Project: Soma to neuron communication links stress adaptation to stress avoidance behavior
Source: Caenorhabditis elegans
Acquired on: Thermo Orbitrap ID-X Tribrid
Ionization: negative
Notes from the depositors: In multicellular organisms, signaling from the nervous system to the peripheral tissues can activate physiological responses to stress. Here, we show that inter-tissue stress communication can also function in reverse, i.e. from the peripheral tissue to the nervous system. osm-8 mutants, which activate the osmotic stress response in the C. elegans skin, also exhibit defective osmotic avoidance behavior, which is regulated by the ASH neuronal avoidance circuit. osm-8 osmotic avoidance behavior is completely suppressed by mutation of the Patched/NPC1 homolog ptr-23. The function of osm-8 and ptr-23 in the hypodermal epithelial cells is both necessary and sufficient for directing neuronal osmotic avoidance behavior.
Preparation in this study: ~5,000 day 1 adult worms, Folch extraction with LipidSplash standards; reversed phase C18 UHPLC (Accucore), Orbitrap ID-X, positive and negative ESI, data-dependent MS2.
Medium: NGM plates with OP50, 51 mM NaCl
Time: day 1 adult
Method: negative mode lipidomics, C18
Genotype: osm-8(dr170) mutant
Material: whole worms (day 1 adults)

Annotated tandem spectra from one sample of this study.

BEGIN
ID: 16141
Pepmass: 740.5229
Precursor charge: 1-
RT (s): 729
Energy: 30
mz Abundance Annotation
279.233 10000 C18H31O2-
281.249 3884 C18H33O2-
740.524 862 C41H75NO8P- precursor
280.236 641
478.294 392
140.012 360
282.252 295
196.038 239
460.282 106
END
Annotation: [M-H]- of PE 18:1_18:2, C41H76NO8P (rule-based lipid annotation). Double-bond positions are not determined.

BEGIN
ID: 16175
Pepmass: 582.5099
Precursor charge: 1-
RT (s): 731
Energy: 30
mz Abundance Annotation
522.489 10000 C33H64NO3-
280.264 3059 C18H34NO-
492.479 992 C32H62NO2-
223.207 973 C15H27O-
523.494 906
254.249 898 C16H32NO-
249.222 874 C17H29O-
61.988 654
490.463 573 C32H60NO2-
255.232 557 C16H31O2-
296.259 536 C18H34NO2-
237.222 524 C16H29O-
474.469 373
87.009 174
97.066 152
100.934 145
112.985 137
281.268 137
END
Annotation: [M+CH3COO]- of Cer 33:1;O2, C33H65NO3. Confidence 1.00.

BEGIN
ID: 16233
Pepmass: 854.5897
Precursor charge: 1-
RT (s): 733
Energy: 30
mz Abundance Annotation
303.233 10000 C20H31O2-
269.249 4170 C17H33O2-
780.558 1666
277.218 1063 C18H29O2-
279.233 933 C18H31O2-
494.321 829
558.169 762
536.353 643
END
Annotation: Lipid: PC 17:0_20:4 (C45H82NO8P, [M+CH3COO]-).

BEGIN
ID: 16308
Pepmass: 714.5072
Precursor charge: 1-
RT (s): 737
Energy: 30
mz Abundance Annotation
267.233 10000 C17H31O2-
714.508 828 C39H73NO8P- precursor
268.236 585
464.278 374
140.012 271
251.202 219
196.038 183
446.268 127
END
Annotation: Level 3: PE 17:1_17:1 | C39H74NO8P | [M-H]-. Double-bond positions are not determined.

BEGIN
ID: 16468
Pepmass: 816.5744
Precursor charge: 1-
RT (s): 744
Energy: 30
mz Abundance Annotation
281.249 10000 C18H33O2-
267.232 5088 C17H31O2-
756.552 1830
417.888 639
295.273 618
END
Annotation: PC 17:1_18:1, C43H82NO8P, [M+HCOO]-; phosphatidylcholine by its class-specific fragments.

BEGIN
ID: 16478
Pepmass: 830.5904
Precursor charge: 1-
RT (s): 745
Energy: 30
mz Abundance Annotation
281.249 10000 C18H33O2-
267.233 4958 C17H31O2-
756.554 2795 C42H79NO8P-
282.252 563
492.309 486 C24H47NO7P-
757.557 399
168.043 321
268.236 275
224.069 214
506.324 145
295.264 136
253.217 113
474.298 112
END
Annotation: Level 3: PC 17:1_18:1 | C43H82NO8P | [M+CH3COO]-. Double-bond positions are not determined.

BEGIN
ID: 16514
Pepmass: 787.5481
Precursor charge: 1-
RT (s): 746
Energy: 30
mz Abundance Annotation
281.249 10000 C18H33O2-
295.264 5508 C19H35O2-
787.550 3735 C43H80O10P- precursor
152.995 858 C3H6O5P-
282.253 596
296.268 421
523.306 393
171.007 251
267.234 246
269.251 233
281.212 202
431.257 193
331.748 174
397.057 168
END
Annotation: Fragments are those of a phosphatidylglycerol (or its isomer BMP). Mass fits PG 18:1_19:1, C43H81O10P, as [M-H]-.

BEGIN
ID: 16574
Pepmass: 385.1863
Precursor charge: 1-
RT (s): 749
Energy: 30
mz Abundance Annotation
59.014 10000 C2H3O2-
87.009 3730 C3H3O3-
385.186 3145 C19H29O8- precursor
END
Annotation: The ion is C19H29O8-. Confidence 0.97.

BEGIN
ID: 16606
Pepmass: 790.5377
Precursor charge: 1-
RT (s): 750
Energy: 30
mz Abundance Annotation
301.218 10000 C20H29O2-
309.280 7583 C20H37O2-
257.227 1981 C19H29-
506.323 1034
790.540 932 C45H77NO8P- precursor
140.012 714 C2H7NO4P-
196.038 646 C5H11NO5P-
310.287 406
472.134 401
302.219 388
412.736 375
281.027 348
460.121 336
END
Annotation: phosphatidylethanolamine; PE 20:1_20:5; C45H78NO8P; [M-H]-.

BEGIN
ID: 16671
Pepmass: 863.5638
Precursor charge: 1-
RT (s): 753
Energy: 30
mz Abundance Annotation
863.565 10000 C45H84O13P- precursor
283.265 3435 C18H35O2-
281.248 3086 C18H33O2-
241.012 3018 C6H10O8P-
581.310 1299 C27H50O11P-
419.258 1267 C21H40O6P-
152.996 924 C3H6O5P-
223.001 920 C6H8O7P-
96.960 530
259.022 435 C6H12O9P-
301.219 365
690.825 355
95.953 353
END
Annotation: Head-group and chain ions give phosphatidylinositol: PI 18:0_18:1, C45H85O13P, [M-H]-.

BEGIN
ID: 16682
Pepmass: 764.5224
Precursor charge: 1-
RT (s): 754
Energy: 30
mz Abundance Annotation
301.217 10000 C20H29O2-
283.264 6987 C18H35O2-
257.227 2079 C19H29-
764.524 1142 C43H75NO8P- precursor
480.311 1090 C23H47NO7P-
140.012 787 C2H7NO4P-
302.221 616
196.038 587 C5H11NO5P-
284.268 402
203.180 351
462.298 229
283.294 154
258.231 147
END
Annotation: [M-H]- of PE 18:0_20:5, C43H76NO8P (rule-based lipid annotation).

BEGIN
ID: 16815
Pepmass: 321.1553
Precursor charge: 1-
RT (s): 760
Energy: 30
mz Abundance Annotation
59.014 10000 C2H3O2-
97.066 4775 C6H9O-
113.061 4470 C6H9O2-
164.792 4297
144.838 3755
END
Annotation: The ion is C14H25O8-. Confidence 0.93.

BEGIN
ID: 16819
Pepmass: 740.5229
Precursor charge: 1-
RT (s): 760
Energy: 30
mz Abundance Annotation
305.249 10000 C20H33O2-
255.233 3369 C16H31O2-
265.216 1093 C17H29O2-
740.523 932 C41H75NO8P- precursor
306.250 775
279.232 598 C18H31O2-
452.278 468 C21H43NO7P-
295.265 416
281.249 367
140.012 295
196.039 263
256.236 213
305.212 173
293.247 127
277.189 114
158.976 105
END
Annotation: Level 3: PE 16:0_20:3 | C41H76NO8P | [M-H]-.

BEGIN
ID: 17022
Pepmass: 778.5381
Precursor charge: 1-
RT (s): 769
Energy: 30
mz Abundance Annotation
303.233 10000 C20H31O2-
295.264 3887 C19H35O2-
778.540 755 C44H77NO8P- precursor
304.237 592
492.305 497
140.012 391
196.039 347
296.267 284
259.243 194
513.662 134
248.144 126
212.879 117
303.196 115
258.998 115
END
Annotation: Head-group and chain ions give phosphatidylethanolamine: PE 19:1_20:4, C44H78NO8P, [M-H]-.

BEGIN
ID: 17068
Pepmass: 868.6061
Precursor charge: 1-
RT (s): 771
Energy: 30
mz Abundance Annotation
303.233 10000 C20H31O2-
283.264 4253 C18H35O2-
794.567 2103
304.237 717
508.345 676
291.234 486
795.569 437
168.043 381
224.071 344
305.249 306
284.268 294
283.225 287
175.200 273
440.929 271
695.323 249
181.086 229
END
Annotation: Fragments are those of a phosphatidylcholine. Mass fits PC 18:0_20:4, C46H84NO8P, as [M+CH3COO]-.

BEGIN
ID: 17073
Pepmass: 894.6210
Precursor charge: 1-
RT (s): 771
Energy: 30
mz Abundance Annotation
303.233 10000 C20H31O2-
309.280 3826 C20H37O2-
820.588 2729 C47H83NO8P-
281.249 1005 C18H33O2-
504.984 863
523.381 821
135.857 718
END
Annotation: Fragments are those of a phosphatidylcholine. Mass fits PC 20:1_20:4, C48H86NO8P, as [M+CH3COO]-.

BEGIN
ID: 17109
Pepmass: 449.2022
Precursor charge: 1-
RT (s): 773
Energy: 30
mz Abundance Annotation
59.014 10000 C2H3O2-
87.008 6328 C3H3O3-
134.849 5259
368.864 5059
END
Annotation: The ion is C20H33O11-. Confidence 0.95.

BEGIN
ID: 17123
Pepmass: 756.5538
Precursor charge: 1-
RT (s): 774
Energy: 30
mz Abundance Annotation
279.233 10000 C18H31O2-
281.249 4338 C18H33O2-
756.554 3687 C42H79NO8P- precursor
267.233 2069 C17H31O2-
494.326 685 C24H49NO7P-
405.277 602 C21H42O5P-
280.237 543
279.194 381
105.040 273
492.313 234
193.177 216
END
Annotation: Likely formula C42H80NO8P ([M-H]-, ion C42H79NO8P-). Likely class: Glycerophospholipids. Confidence 0.98.

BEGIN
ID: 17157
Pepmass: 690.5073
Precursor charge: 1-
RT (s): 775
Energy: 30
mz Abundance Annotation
241.217 10000 C15H29O2-
269.249 6963 C17H33O2-
690.507 1616 C37H73NO8P- precursor
140.012 530 C2H7NO4P-
270.253 461
242.221 344
466.297 340
196.039 299
241.185 273
269.286 259
405.459 207
438.265 165
343.985 164
632.376 160
241.194 159
END
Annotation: Fragments are those of a phosphatidylethanolamine. Mass fits PE 15:0_17:0, C37H74NO8P, as [M-H]-.

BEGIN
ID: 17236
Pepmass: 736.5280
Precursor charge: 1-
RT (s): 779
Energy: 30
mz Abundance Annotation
301.217 10000 C20H29O2-
452.315 2313 C22H47NO6P-
257.228 2216 C19H29-
149.091 994
736.530 880 C42H75NO7P- precursor
430.155 876
655.740 872
435.109 836
124.943 701
END
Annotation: Tentative composition C42H75NO7P-.

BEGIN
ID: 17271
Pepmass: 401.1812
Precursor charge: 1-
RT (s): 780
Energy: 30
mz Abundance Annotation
59.014 10000 C2H3O2-
95.050 1863 C6H7O-
157.175 1853
87.009 1763 C3H3O3-
113.061 1621 C6H9O2-
328.699 1404
END
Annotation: The ion is C19H29O9-. Confidence 0.98.

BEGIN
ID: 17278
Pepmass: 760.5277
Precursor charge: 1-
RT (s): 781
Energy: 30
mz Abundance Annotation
279.233 10000 C18H31O2-
301.217 6899 C20H29O2-
280.236 6294
253.217 3848 C16H29O2-
476.318 1654
257.229 1257
267.234 1077 C17H31O2-
80.042 763
438.335 718 C22H49NO5P-
188.031 704
END
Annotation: Likely formula C44H76NO7P ([M-H]-, ion C44H75NO7P-). Likely class: Glycerophospholipids. Confidence 0.91.

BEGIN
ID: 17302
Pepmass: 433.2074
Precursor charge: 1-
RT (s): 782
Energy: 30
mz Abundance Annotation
59.014 10000 C2H3O2-
244.977 3076
87.009 2059 C3H3O3-
85.030 1820 C4H5O2-
348.852 1732
END
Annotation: The ion is C20H33O10-. Confidence 0.94.

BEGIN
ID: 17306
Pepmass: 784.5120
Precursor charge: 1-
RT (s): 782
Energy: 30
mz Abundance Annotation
279.233 10000 C18H31O2-
267.233 2959 C17H31O2-
255.233 981 C16H31O2-
280.236 922
702.504 697
522.323 507
295.264 504 C19H35O2-
296.268 384
403.263 230
297.271 222
752.522 220
504.310 198
279.200 146
198.017 120
508.171 104
179.930 101
END
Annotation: Likely formula C42H76NO10P ([M-H]-, ion C42H75NO10P-). Likely class: Glycerophospholipids. Confidence 0.97.

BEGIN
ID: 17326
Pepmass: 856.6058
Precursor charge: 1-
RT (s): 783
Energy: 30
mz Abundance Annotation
279.233 10000 C18H31O2-
295.264 5244 C19H35O2-
782.570 2493 C44H81NO8P-
280.236 542
520.341 501 C26H51NO7P-
783.576 347
168.043 343
296.267 325
224.070 188
504.312 123
502.331 118
END
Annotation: phosphatidylcholine; PC 18:2_19:1; C45H84NO8P; [M+CH3COO]-.

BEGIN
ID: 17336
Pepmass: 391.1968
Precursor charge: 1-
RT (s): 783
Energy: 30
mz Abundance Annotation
59.014 10000 C2H3O2-
57.035 2496 C3H5O-
87.009 2438 C3H3O3-
78.964 2150
182.839 2124
93.860 1995
END
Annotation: The ion is C18H31O9-. Confidence 0.93.

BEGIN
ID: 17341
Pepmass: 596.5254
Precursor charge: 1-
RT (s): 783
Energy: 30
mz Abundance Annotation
536.505 10000 C34H66NO3-
294.279 2683 C19H36NO-
223.207 829 C15H27O-
506.491 704
537.512 636
411.368 574
167.082 518
504.478 498 C33H62NO2-
100.859 450
END
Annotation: Likely formula C34H67NO3 ([M+CH3COO]-, ion C36H70NO5-). Likely class: Sphingolipids. Confidence 0.98.

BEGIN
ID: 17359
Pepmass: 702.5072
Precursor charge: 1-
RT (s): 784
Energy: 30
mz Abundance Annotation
267.233 10000 C17H31O2-
255.233 3413 C16H31O2-
702.508 1032 C38H73NO8P- precursor
268.236 665
452.278 414 C21H43NO7P-
140.012 326
256.236 226
196.038 222
434.269 119
END
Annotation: [M-H]- of PE 16:0_17:1, C38H74NO8P (rule-based lipid annotation).

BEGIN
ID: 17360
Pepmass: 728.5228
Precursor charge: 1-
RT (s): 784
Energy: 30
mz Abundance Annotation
267.233 10000 C17H31O2-
281.249 5000 C18H33O2-
728.524 981 C40H75NO8P- precursor
268.236 591
140.012 430 C2H7NO4P-
478.293 389
282.252 332
196.038 232
464.278 131
279.233 118
460.287 105
END
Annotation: phosphatidylethanolamine; PE 17:1_18:1; C40H76NO8P; [M-H]-. Chain lengths come from the fragments; sn-positions and double-bond positions are open.
